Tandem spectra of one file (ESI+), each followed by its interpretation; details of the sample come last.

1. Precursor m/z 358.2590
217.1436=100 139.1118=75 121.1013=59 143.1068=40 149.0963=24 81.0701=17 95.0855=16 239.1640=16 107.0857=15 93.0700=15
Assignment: Composition C19H36NO5+; not identified further. RT = 10.5 min.
Peak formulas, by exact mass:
239.1640 = C14H23O3+
217.1436 = C11H21O4+
149.0963 = C10H13O+
143.1068 = C8H15O2+
139.1118 = C9H15O+
121.1013 = C9H13+
107.0857 = C8H11+
95.0855 = C7H11+
93.0700 = C7H9+
81.0701 = C6H9+

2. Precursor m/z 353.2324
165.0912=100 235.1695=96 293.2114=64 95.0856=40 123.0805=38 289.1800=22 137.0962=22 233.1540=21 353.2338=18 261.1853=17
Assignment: Composition C20H33O5+; not identified further. RT = 10.5 min.
Peak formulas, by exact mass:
353.2338 = C20H33O5+ (precursor)
293.2114 = C18H29O3+ (C2H4O2 lost)
289.1800 = C18H25O3+ (C2H8O2 lost)
261.1853 = C17H25O2+ (C3H8O3 lost)
235.1695 = C15H23O2+
233.1540 = C15H21O2+
165.0912 = C10H13O2+
137.0962 = C9H13O+
123.0805 = C8H11O+
95.0856 = C7H11+

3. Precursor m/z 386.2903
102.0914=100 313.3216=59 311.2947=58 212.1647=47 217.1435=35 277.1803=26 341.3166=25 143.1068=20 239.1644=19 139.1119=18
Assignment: Composition C21H40NO5+; not identified further. RT = 10.5 min.
Peak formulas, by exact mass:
311.2947 = C20H39O2+ (CHNO3 lost)
239.1644 = C14H23O3+
217.1435 = C11H21O4+
212.1647 = C12H22NO2+
143.1068 = C8H15O2+
139.1119 = C9H15O+

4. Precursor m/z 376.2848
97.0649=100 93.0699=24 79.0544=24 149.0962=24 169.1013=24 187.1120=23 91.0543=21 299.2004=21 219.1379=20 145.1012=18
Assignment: Composition C23H38NO3+; not identified further. RT = 10.6 min.
Peak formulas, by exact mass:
299.2004 = C20H27O2+ (C3H11NO lost)
219.1379 = C14H19O2+
187.1120 = C13H15O+
169.1013 = C13H13+
149.0962 = C10H13O+
145.1012 = C11H13+
97.0649 = C6H9O+
93.0699 = C7H9+
91.0543 = C7H7+
79.0544 = C6H7+

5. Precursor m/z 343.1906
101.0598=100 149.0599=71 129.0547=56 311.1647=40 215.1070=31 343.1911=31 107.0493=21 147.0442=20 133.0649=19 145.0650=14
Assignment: Composition C21H27O4+; not identified further. RT = 10.5 min.
Peak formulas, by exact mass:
343.1911 = C21H27O4+ (precursor)
311.1647 = C20H23O3+ (CH4O lost)
215.1070 = C14H15O2+
149.0599 = C9H9O2+
147.0442 = C9H7O2+
145.0650 = C10H9O+
133.0649 = C9H9O+
129.0547 = C6H9O3+
107.0493 = C7H7O+
101.0598 = C5H9O2+

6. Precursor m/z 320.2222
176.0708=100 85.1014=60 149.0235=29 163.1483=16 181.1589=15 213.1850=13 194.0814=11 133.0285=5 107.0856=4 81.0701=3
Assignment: Composition C19H30NO3+; not identified further. RT = 10.4 min.
Peak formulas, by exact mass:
213.1850 = C13H25O2+
194.0814 = C10H12NO3+
181.1589 = C12H21O+
176.0708 = C10H10NO2+
163.1483 = C12H19+
149.0235 = C8H5O3+
133.0285 = C8H5O2+
85.1014 = C6H13+

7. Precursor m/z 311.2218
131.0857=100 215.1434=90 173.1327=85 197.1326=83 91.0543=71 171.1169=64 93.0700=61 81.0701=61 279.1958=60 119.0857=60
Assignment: Composition C18H31O4+; not identified further. RT = 10.4 min.
Peak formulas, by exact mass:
279.1958 = C17H27O3+ (CH4O lost)
215.1434 = C15H19O+ (C3H12O3 lost)
197.1326 = C15H17+
171.1169 = C13H15+
131.0857 = C10H11+
119.0857 = C9H11+
93.0700 = C7H9+
91.0543 = C7H7+
81.0701 = C6H9+

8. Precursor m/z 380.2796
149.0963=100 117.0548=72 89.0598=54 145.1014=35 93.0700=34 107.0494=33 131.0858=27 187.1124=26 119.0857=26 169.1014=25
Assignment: Ion C22H38NO4+, likely [M+NH4]+ of C22H34O4; structure open. RT = 10.6 min.
Peak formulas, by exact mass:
187.1124 = C13H15O+
169.1014 = C13H13+
149.0963 = C10H13O+
145.1014 = C11H13+
131.0858 = C10H11+
119.0857 = C9H11+
117.0548 = C5H9O3+
107.0494 = C7H7O+
93.0700 = C7H9+

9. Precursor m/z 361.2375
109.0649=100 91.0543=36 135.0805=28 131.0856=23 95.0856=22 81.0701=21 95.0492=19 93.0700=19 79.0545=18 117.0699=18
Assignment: Level 3: related to the [M+H]+ ion of Hydrocortisone, CC12CCC(=O)C=C1CCC1C2C(O)CC2(C)C1CCC2(O)C(=O)CO, with +CH2 -O (-1.9793 Da). That gives C22H32O4 ([M+H]+). Treat the relationship as a lead only. RT = 10.5 min.
Peak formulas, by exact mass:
135.0805 = C9H11O+
131.0856 = C10H11+
117.0699 = C9H9+
109.0649 = C7H9O+
95.0856 = C7H11+
95.0492 = C6H7O+
93.0700 = C7H9+
91.0543 = C7H7+
81.0701 = C6H9+
79.0545 = C6H7+

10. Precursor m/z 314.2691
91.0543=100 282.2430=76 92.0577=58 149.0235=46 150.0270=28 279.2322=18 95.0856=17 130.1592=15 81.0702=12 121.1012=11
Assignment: Ion C18H36NO3+, likely [M+H]+ of C18H35NO3; structure open. RT = 10.4 min.
Peak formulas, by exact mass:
282.2430 = C17H32NO2+ (CH4O lost)
279.2322 = C18H31O2+ (H2O + NH3 lost)
130.1592 = C8H20N+
121.1012 = C9H13+
95.0856 = C7H11+
91.0543 = C7H7+
81.0702 = C6H9+

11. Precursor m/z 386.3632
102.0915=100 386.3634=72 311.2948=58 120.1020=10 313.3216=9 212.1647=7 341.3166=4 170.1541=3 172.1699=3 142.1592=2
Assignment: Composition C23H48NO3+; not identified further. RT = 10.4 min.
Candidates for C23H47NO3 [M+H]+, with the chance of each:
2-[2-hydroxyethyl(methyl)amino]ethyl octadecanoate, CCCCCCCCCCCCCCCCCC(=O)OCCN(C)CCO 0.11
other 0.89
Peak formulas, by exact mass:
386.3634 = C23H48NO3+ (precursor)
311.2948 = C20H39O2+ (C3H9NO lost)
212.1647 = C12H22NO2+
120.1020 = C5H14NO2+
102.0915 = C5H12NO+

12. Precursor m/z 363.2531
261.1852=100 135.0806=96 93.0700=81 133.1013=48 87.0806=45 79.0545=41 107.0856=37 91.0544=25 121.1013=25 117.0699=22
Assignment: Composition C22H35O4+; not identified further. RT = 10.6 min.
Peak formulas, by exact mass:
261.1852 = C17H25O2+
135.0806 = C9H11O+
133.1013 = C10H13+
121.1013 = C9H13+
117.0699 = C9H9+
107.0856 = C8H11+
93.0700 = C7H9+
91.0544 = C7H7+
87.0806 = C5H11O+
79.0545 = C6H7+

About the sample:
Source given for the study: Ocean Environmental Samples
Acquired on: Q Exactive
Study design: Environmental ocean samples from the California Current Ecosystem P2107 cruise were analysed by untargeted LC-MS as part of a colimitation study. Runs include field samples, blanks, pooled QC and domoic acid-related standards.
This injection: method: Q Exactive
Data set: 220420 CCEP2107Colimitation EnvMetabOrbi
